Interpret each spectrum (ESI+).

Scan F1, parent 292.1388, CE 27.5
strong (>30%): 112.0760 [C6H10NO+ (C6H12O6 lost)]
medium (5-30%): 130.0863 [C6H12NO2+ (C6H10O5 lost)] 67.0550 [C5H7+] 69.0706 [C5H9+] 112.0219 85.0290 [C4H5O2+] 84.0814 [C5H10N+] 113.0599 [C6H9O2+ (C6H13NO5 lost)] 85.0653 [C5H9O+] 95.0496 [C6H7O+ (C6H15NO6 lost)] 131.0706 [C6H11O3+ (C6H11NO4 lost)] 130.0321 81.0705 [C6H9+]
weak (<5%): 97.0291 [C5H5O2+ (C7H17NO5 lost)]
Result: Ion formula C12H22NO7+; adduct and structure open. Estimated probability 1.00.

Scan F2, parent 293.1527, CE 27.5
strong (>30%): 158.0270 [C6H8NO2S+ (C6H17NO2 lost)] 176.0375 [C6H10NO3S+ (C6H15NO lost)] 276.1260 [C12H22NO4S+ (NH3 lost)] 116.0166 [C4H6NOS+ (C8H19NO3 lost)]
medium (5-30%): 55.0551 [C4H7+] 83.0861 [C6H11+] 104.0169 [C3H6NOS+ (C9H19NO3 lost)] 293.1514 [C12H25N2O4S+ (precursor)] 55.0186 [C3H3O+] 159.0838 [C8H15OS+ (C4H10N2O3 lost)]
weak (<5%): 58.9958 [C2H3S+] 86.9904 [C3H3OS+] 76.0223 90.0556
Result: Likely formula C12H21NO4S ([M+NH4]+, ion C12H25N2O4S+). Estimated probability 0.72.

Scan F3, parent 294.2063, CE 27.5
strong (>30%): 137.0597 [C8H9O2+ (C9H19NO lost)]
medium (5-30%): 122.0364
Result: Ion formula C17H28NO3+; adduct and structure open. Estimated probability 1.00.

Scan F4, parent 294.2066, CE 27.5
strong (>30%): 137.0598 [C8H9O2+ (C9H19NO lost)]
medium (5-30%): 122.0365
Result: Ion formula C17H28NO3+; adduct and structure open. Estimated probability 1.00.

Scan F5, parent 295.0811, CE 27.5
strong (>30%): 163.0389 [C9H7O3+ (C5H8O4 lost)] 193.0495 [C10H9O4+ (C4H6O3 lost)]
medium (5-30%): 295.0812 [C14H15O7+ (precursor)] 135.0440 [C8H7O2+ (C6H8O5 lost)] 73.0291 [C3H5O2+] 147.0438 [C9H7O2+ (C5H8O5 lost)] 103.0394 [C4H7O3+ (C10H8O4 lost)] 85.0290 [C4H5O2+] 189.0542 [C11H9O3+ (C3H6O4 lost)] 161.0597 [C10H9O2+ (C4H6O5 lost)] 175.0391 [C10H7O3+ (C4H8O4 lost)] 57.0344 [C3H5O+] 177.0547 [C10H9O3+ (C4H6O4 lost)] 97.0289 [C5H5O2+ (C9H10O5 lost)]
Result: Ion formula C14H15O7+; adduct and structure open. Estimated probability 1.00.

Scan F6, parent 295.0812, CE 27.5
strong (>30%): 163.0390 [C9H7O3+ (C5H8O4 lost)] 193.0495 [C10H9O4+ (C4H6O3 lost)]
medium (5-30%): 295.0812 [C14H15O7+ (precursor)] 73.0291 [C3H5O2+] 135.0441 [C8H7O2+ (C6H8O5 lost)] 85.0290 [C4H5O2+] 97.0289 [C5H5O2+ (C9H10O5 lost)] 115.0393 [C5H7O3+ (C9H8O4 lost)] 57.0343 [C3H5O+] 189.0547 [C11H9O3+ (C3H6O4 lost)] 161.0597 [C10H9O2+ (C4H6O5 lost)] 69.0343 [C4H5O+] 103.0394 [C4H7O3+ (C10H8O4 lost)] 147.0440 [C9H7O2+ (C5H8O5 lost)]
Result: Ion formula C14H15O7+; adduct and structure open. Estimated probability 1.00.

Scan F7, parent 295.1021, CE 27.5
strong (>30%): 73.0291 [C3H5O2+] 85.0290 [C4H5O2+] 97.0288 [C5H5O2+ (C6H14O7 lost)] 115.0392 [C5H7O3+ (C6H12O6 lost)] 57.0343 [C3H5O+] 69.0342 [C4H5O+]
medium (5-30%): 133.0496 [C5H9O4+ (C6H10O5 lost)] 145.0495 [C6H9O4+ (C5H10O5 lost)] 127.0390 [C6H7O3+ (C5H12O6 lost)] 61.0292 [C2H5O2+] 71.0135 [C3H3O2+] 81.0340 [C5H5O+] 87.0446 [C4H7O2+] 163.0599 [C6H11O5+ (C5H8O4 lost)]
Result: Ion formula C11H19O9+; adduct and structure open. Estimated probability 1.00.
Chance of each structure for C11H20O10 [M+H-H2O]+: Vicianose, OC1COC(OCC2OC(O)C(O)C(O)C2O)C(O)C1O 15%; O=CC(O)C(O)C(O)COC1OC(CO)C(O)C(O)C1O 3%; none of these 82%

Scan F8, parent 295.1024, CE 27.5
strong (>30%): 73.0291 [C3H5O2+] 85.0290 [C4H5O2+] 97.0289 [C5H5O2+ (C6H14O7 lost)] 115.0392 [C5H7O3+ (C6H12O6 lost)] 57.0343 [C3H5O+] 69.0343 [C4H5O+]
medium (5-30%): 133.0496 [C5H9O4+ (C6H10O5 lost)] 136.0758 127.0391 [C6H7O3+ (C5H12O6 lost)] 61.0292 [C2H5O2+] 145.0496 [C6H9O4+ (C5H10O5 lost)] 277.1546 71.0135 [C3H3O2+] 150.0774
Result: Ion formula C11H19O9+; adduct and structure open. Estimated probability 1.00.
Chance of each structure for C11H20O10 [M+H-H2O]+: Vicianose, OC1COC(OCC2OC(O)C(O)C(O)C2O)C(O)C1O 15%; O=CC(O)C(O)C(O)COC1OC(CO)C(O)C(O)C1O 3%; none of these 82%

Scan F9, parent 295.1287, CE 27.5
strong (>30%): 120.0809 [C8H10N+ (C6H9NO5 lost)] 166.0863 [C9H12NO2+ (C5H7NO3 lost)]
medium (5-30%): 249.1234 [C13H17N2O3+ (CH2O2 lost)] 58.0659 [C3H8N+] 295.1288 [C14H19N2O5+ (precursor)] 73.0291 [C3H5O2+] 57.0343 [C3H5O+] 97.0288 [C5H5O2+ (C9H14N2O3 lost)] 85.0290 [C4H5O2+] 115.0392 [C5H7O3+ (C9H12N2O2 lost)] 74.0243 [C2H4NO2+] 69.0342 [C4H5O+] 277.1541 102.0553 [C4H8NO2+ (C10H11NO3 lost)]
Result: Likely formula C14H18N2O5 ([M+H]+, ion C14H19N2O5+). Estimated probability 0.97.
Chance of each structure for C14H18N2O5 [M+H]+: CC(C(=O)NC(Cc1ccccc1)C(=O)O)C(N)C(=O)O (in silico) 10%; Glutamylphenylalanine, NC(CCC(=O)NC(Cc1ccccc1)C(=O)O)C(=O)O 6%; none of these 84%

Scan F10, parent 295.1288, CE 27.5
strong (>30%): 120.0810 [C8H10N+ (C6H9NO5 lost)] 166.0863 [C9H12NO2+ (C5H7NO3 lost)]
medium (5-30%): 249.1234 [C13H17N2O3+ (CH2O2 lost)] 73.0291 [C3H5O2+] 58.0660 [C3H8N+] 57.0343 [C3H5O+] 85.0290 [C4H5O2+] 277.1544 97.0289 [C5H5O2+ (C9H14N2O3 lost)] 115.0392 [C5H7O3+ (C9H12N2O2 lost)] 295.1290 [C14H19N2O5+ (precursor)] 74.0243 [C2H4NO2+] 69.0342 [C4H5O+] 102.0554 [C4H8NO2+ (C10H11NO3 lost)]
Result: Likely formula C14H18N2O5 ([M+H]+, ion C14H19N2O5+). Estimated probability 0.97.
Chance of each structure for C14H18N2O5 [M+H]+: CC(C(=O)NC(Cc1ccccc1)C(=O)O)C(N)C(=O)O (in silico) 11%; Glutamylphenylalanine, NC(CCC(=O)NC(Cc1ccccc1)C(=O)O)C(=O)O 8%; none of these 81%

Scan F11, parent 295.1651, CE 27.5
strong (>30%): 295.1646 [C15H23N2O4+ (precursor)] 120.0809 [C8H10N+ (C7H13NO4 lost)] 73.0291 [C3H5O2+] 277.1544 [C15H21N2O3+ (H2O lost)] 85.0290 [C4H5O2+] 115.0392 [C5H7O3+ (C10H16N2O lost)] 57.0343 [C3H5O+] 97.0288 [C5H5O2+ (C10H18N2O2 lost)] 69.0342 [C4H5O+] 166.0862 [C9H12NO2+ (C6H11NO2 lost)]
medium (5-30%): 249.1233 [C13H17N2O3+ (C2H6O lost)] 163.1229 [C10H15N2+ (C5H8O4 lost)] 231.1489 [C14H19N2O+ (CH2O2 + H2O lost)] 133.0495 [C5H9O4+ (C10H14N2 lost)]
Result: Ion C15H23N2O4+; neutral C15H22N2O4, RDBE 6; structure open.

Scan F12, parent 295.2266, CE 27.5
strong (>30%): 277.2162 [C18H29O2+ (H2O lost)] 81.0341 [C5H5O+] 81.0705 [C6H9+] 67.0550 [C5H7+] 151.1116 [C10H15O+ (C8H16O2 lost)] 95.0496 [C6H7O+] 69.0707 [C5H9+] 93.0704 [C7H9+] 79.0549 [C6H7+]
medium (5-30%): 107.0860 [C8H11+ (C10H20O3 lost)] 55.0551 [C4H7+] 95.0860 [C7H11+] 91.0546 [C7H7+] 109.1016 [C8H13+ (C10H18O3 lost)]
Result: Ion formula C18H31O3+; adduct and structure open. Estimated probability 1.00.

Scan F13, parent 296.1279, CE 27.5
strong (>30%): 255.0888 [C15H13NO3+•] 226.0862 [C14H12NO2+ (C4H6O lost)] 296.1281 [C18H18NO3+ (precursor)]
medium (5-30%): 227.0937 [C14H13NO2+•] 210.0913 [C14H12NO+ (C4H6O2 lost)] 199.0988 268.1329 [C17H18NO2+ (CO lost)] 265.1219
weak (<5%): 254.0813 [C15H12NO3+ (C3H6 lost)] 198.0910
Result: Likely formula C18H17NO3 ([M+H]+, ion C18H18NO3+). Estimated probability 0.95.

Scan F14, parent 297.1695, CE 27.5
strong (>30%): 297.1691 [C16H25O5+ (precursor)] 81.0705 [C6H9+] 67.0550 [C5H7+] 279.1592 [C16H23O4+ (H2O lost)] 81.0342 [C5H5O+] 93.0704 [C7H9+] 241.1434 [C13H21O4+ (C3H4O lost)] 95.0860 [C7H11+] 107.0495 [C7H7O+ (C9H18O4 lost)] 79.0549 [C6H7+] 159.1168 [C12H15+ (C4H10O5 lost)] 135.1169 [C10H15+ (C6H10O5 lost)]
medium (5-30%): 53.0395 [C4H5+] 187.1119 [C13H15O+ (C3H10O4 lost)]
Result: Ion formula C16H25O5+; adduct and structure open. Estimated probability 0.98.

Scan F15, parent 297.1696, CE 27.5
strong (>30%): 297.1694 [C16H25O5+ (precursor)] 81.0705 [C6H9+] 67.0550 [C5H7+] 81.0341 [C5H5O+] 93.0704 [C7H9+] 241.1434 [C13H21O4+ (C3H4O lost)] 95.0860 [C7H11+] 107.0495 [C7H7O+ (C9H18O4 lost)] 79.0549 [C6H7+] 135.1168 [C10H15+ (C6H10O5 lost)] 159.1169 [C12H15+ (C4H10O5 lost)] 279.1590 [C16H23O4+ (H2O lost)] 187.1117 [C13H15O+ (C3H10O4 lost)] 91.0548 [C7H7+]
Result: Ion formula C16H25O5+; adduct and structure open. Estimated probability 0.98.

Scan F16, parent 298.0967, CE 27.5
strong (>30%): 136.0617 [C5H6N5+ protonated adenine]
weak (<5%): 298.0965 [C11H16N5O3S+ (precursor)] 61.0115 [C2H5S+]
Result: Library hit: 5'-methylthioadenosine; C11H15N5O3S; [M+H]+; CSCC1OC(n2cnc3c(N)ncnc32)C(O)C1O.

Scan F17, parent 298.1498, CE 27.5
strong (>30%): 59.0500 [C3H7O+] 101.0602 [C5H9O2+ (C6H15NO6 lost)] 119.0706 [C5H11O3+ (C6H13NO5 lost)]
medium (5-30%): 85.0290 [C4H5O2+] 166.0725 136.0970
weak (<5%): 97.0290 [C5H5O2+] 180.0865 [C6H14NO5+ (C5H10O3 lost)] 69.0343
Result: Likely formula C11H20O8 ([M+NH4]+, ion C11H24NO8+). Estimated probability 0.96.

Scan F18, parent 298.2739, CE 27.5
strong (>30%): 280.2634 [C18H34NO+ (H2O lost)] 263.0752 67.0550 [C5H7+]
medium (5-30%): 56.9656 81.0704 [C6H9+] 55.0550 [C4H7+] 254.0703 95.0860 [C7H11+] 69.0706 [C5H9+] 275.0853 79.0549 [C6H7+] 82.0657 [C5H8N+] 93.0704 [C7H9+] 250.2520
Result: Likely formula C18H35NO2 ([M+H]+, ion C18H36NO2+). Estimated probability 0.95.

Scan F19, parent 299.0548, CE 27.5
strong (>30%): 267.0287 299.0555 [C16H11O6+ (precursor)]
medium (5-30%): 239.0340 228.0417
weak (<5%): 271.0600 195.0442 [C13H7O2+ (C3H4O4 lost)] 243.0655 284.0315
Result: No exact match. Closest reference: Sydowinin a, COC(=O)c1cccc2oc3cc(CO)cc(O)c3c(=O)c12 ([M+H]+ 301.0707), shifted by -2.0157 (-H2). Likely C16H10O6, observed as [M+H]+. The formula is firmer than the structure. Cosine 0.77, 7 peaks.

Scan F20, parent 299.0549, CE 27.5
strong (>30%): 299.0555 [C16H11O6+ (precursor)] 271.0599 [C15H11O5+ (CO lost)]
medium (5-30%): 243.0651 [C14H11O4+ (C2O2 lost)] 284.0319 [C15H8O6+•] 197.0595 [C13H9O2+ (C3H2O4 lost)]
weak (<5%): 228.0415 [C13H8O4+•] 283.0595 227.0704 [C14H11O3+ (C2O3 lost)] 184.0518 284.0675 187.0754 172.0517 238.0619 266.0568
Result: Likely formula C16H10O6 ([M+H]+, ion C16H11O6+). Estimated probability 0.91.
Chance of each structure for C16H10O6 [M+H]+: 1,9-dihydroxy-3-methoxy-[1]benzofuro[3,2-c]chromen-6-one, COc1cc(O)c2c(c1)oc(=O)c1c3ccc(O)cc3oc21 44%; Trifoliol, COc1cc(O)c2c(c1)oc1c3ccc(O)cc3oc(=O)c12 8%; 3'-Methoxycoumestrol, COc1cc2c(cc1O)oc1c3ccc(O)cc3oc(=O)c21 6%; Hedysarimcoumestan B, COc1ccc2c(c1)oc1c3c(O)cc(O)cc3oc(=O)c21 5%; 4',5'-Dihydroxy-7-methoxy-5,2'-oxido-4-phenylcoumarin, COc1cc2c3c(cc(=O)oc3c1)-c1cc(O)c(O)cc1O2 4%; none of these 33%

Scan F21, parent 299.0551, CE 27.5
strong (>30%): 299.0556 [C16H11O6+ (precursor)] 183.0287 [C8H7O5+ (C8H4O lost)] 165.0182 [C8H5O4+ (C8H6O2 lost)]
medium (5-30%): 281.0443 [C16H9O5+ (H2O lost)] 141.0181 [C6H5O4+ (C10H6O2 lost)] 55.0187 [C3H3O+]
weak (<5%): 137.0233 [C7H5O3+ (C9H6O3 lost)] 68.9978 [C3HO2+] 253.0493 [C15H9O4+ (CH2O2 lost)] 283.0599 284.0669 266.0571 238.0620 81.0341
Result: Tentative composition C16H11O6+. Estimated probability 0.67.

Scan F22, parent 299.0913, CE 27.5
strong (>30%): 299.0915 [C17H15O5+ (precursor)]
medium (5-30%): 284.0680 [C16H12O5+•] 266.0573 [C16H10O4+•] 283.0600 [C16H11O5+ (CH4 lost)] 238.0624 [C15H10O3+•] 267.0290 269.0447 [C15H9O5+ (C2H6 lost)] 210.0676 [C14H10O2+•] 241.0497 [C14H9O4+ (C3H6O lost)] 237.0545 [C15H9O3+ (C2H6O2 lost)] 147.0440 [C9H7O2+ (C8H8O3 lost)] 267.0645
weak (<5%): 249.0546 [C16H9O3+ (CH6O2 lost)] 284.0322
Result: Likely formula C17H14O5 ([M+H]+, ion C17H15O5+). Estimated probability 0.72.

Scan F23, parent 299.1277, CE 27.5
strong (>30%): 299.1275 [C18H19O4+ (precursor)] 257.0808 [C15H13O4+ (C3H6 lost)]
medium (5-30%): 243.0651 [C14H11O4+ (C4H8 lost)] 197.0598 [C13H9O2+ (C5H10O2 lost)] 258.0883 [C15H14O4+•] 211.0755 [C14H11O2+ (C4H8O2 lost)] 283.0607 284.0671 226.0623 [C14H10O3+•] 198.0677 [C13H10O2+•] 210.0673 [C14H10O2+•] 147.0439 [C9H7O2+ (C9H12O2 lost)] 266.0575 221.0959 [C16H13O+ (C2H6O3 lost)]
Result: Likely formula C18H18O4 ([M+H]+, ion C18H19O4+). Estimated probability 0.85.

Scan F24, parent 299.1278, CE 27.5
strong (>30%): 299.1277 [C18H19O4+ (precursor)]
medium (5-30%): 197.0599 [C13H9O2+ (C5H10O2 lost)] 284.1045 [C17H16O4+•] 215.0701 [C13H11O3+ (C5H8O lost)] 169.0647 [C12H9O+ (C6H10O3 lost)] 256.1088 [C16H16O3+•] 281.2663 243.0656 [C14H11O4+ (C4H8 lost)] 178.0773 [C14H10+•]
weak (<5%): 223.0757 [C15H11O2+ (C3H8O2 lost)] 284.0677 221.0961 [C16H13O+ (C2H6O3 lost)] 238.0621 [C15H10O3+•] 266.0572
Result: Likely formula C18H18O4 ([M+H]+, ion C18H19O4+). Estimated probability 0.70.

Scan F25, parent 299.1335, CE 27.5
strong (>30%): 101.0601 [C5H9O2+ (C6H14O7 lost)]
medium (5-30%): 83.0498 [C5H7O+] 85.0289 [C4H5O2+] 71.0499 [C4H7O+] 83.0609 137.0808 [C5H13O4+ (C6H10O5 lost)] 55.0551 [C4H7+] 212.1396 57.0342 [C3H5O+] 73.0292 [C3H5O2+] 138.0546 112.0759 61.0292 [C2H5O2+] 69.0342 [C4H5O+]
Result: Likely formula C11H22O9 ([M+H]+, ion C11H23O9+). Estimated probability 0.95.

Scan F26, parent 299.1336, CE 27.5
strong (>30%): 101.0601 [C5H9O2+ (C6H14O7 lost)]
medium (5-30%): 83.0498 [C5H7O+] 83.0609 71.0500 [C4H7O+] 85.0291 [C4H5O2+] 137.0809 [C5H13O4+ (C6H10O5 lost)] 55.0550 [C4H7+] 57.0343 [C3H5O+] 212.1397 73.0291 [C3H5O2+] 138.0551 112.0761 119.0703 [C5H11O3+ (C6H12O6 lost)] 97.0290 [C5H5O2+]
Result: Likely formula C11H22O9 ([M+H]+, ion C11H23O9+). Estimated probability 0.94.

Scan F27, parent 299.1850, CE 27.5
strong (>30%): 81.0705 [C6H9+] 147.1168 [C11H15+ (C5H12O5 lost)] 165.1275 [C11H17O+ (C5H10O4 lost)] 299.1846 [C16H27O5+ (precursor)] 105.0702 [C8H9+ (C8H18O5 lost)] 67.0550 [C5H7+] 119.0858 [C9H11+ (C7H16O5 lost)] 91.0547 [C7H7+]
medium (5-30%): 95.0860 [C7H11+] 123.1170 [C9H15+ (C7H12O5 lost)] 57.0344 [C3H5O+] 79.0549 [C6H7+] 121.1014 [C9H13+ (C7H14O5 lost)] 284.0675
Result: Ion formula C16H27O5+; adduct and structure open. Estimated probability 0.98.

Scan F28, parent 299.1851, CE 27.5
strong (>30%): 81.0705 [C6H9+] 147.1167 [C11H15+ (C5H12O5 lost)] 165.1274 [C11H17O+ (C5H10O4 lost)] 299.1842 [C16H27O5+ (precursor)] 105.0702 [C8H9+ (C8H18O5 lost)] 67.0550 [C5H7+] 91.0547 [C7H7+] 119.0857 [C9H11+ (C7H16O5 lost)]
medium (5-30%): 95.0859 [C7H11+] 123.1169 [C9H15+ (C7H12O5 lost)] 69.0706 [C5H9+] 284.0675 283.0597 238.0618
Result: Ion formula C16H27O5+; adduct and structure open. Estimated probability 0.98.

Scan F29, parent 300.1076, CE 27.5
strong (>30%): 138.0549 [C7H8NO2+ (C6H10O5 lost)]
Result: Ion formula C13H18NO7+; adduct and structure open. Estimated probability 1.00.

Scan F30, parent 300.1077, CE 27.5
strong (>30%): 168.0655 [C8H10NO3+ (C5H8O4 lost)] 140.0705 [C7H10NO2+ (C6H8O5 lost)] 69.0706 [C5H9+] 282.0972 [C13H16NO6+ (H2O lost)]
medium (5-30%): 112.0760 [C6H10NO+ (C7H8O6 lost)] 70.0659 [C4H8N+] 169.0494 [C8H9O4+ (C5H9NO3 lost)] 97.0651 [C6H9O+] 254.1026 [C12H16NO5+ (CH2O2 lost)]
weak (<5%): 95.0496 [C6H7O+] 55.0550 [C4H7+] 97.0288 141.0543 241.0834
Result: Ion formula C13H18NO7+; adduct and structure open. Estimated probability 0.99.

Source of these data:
Source given for the study: Lespedeza thunbergii subsp. Formosa
Instrument: Q Exactive
Project: Reference metabolome of Lespedeza thunbergii subsp. Formosa, several tissues, redundant spectra removed
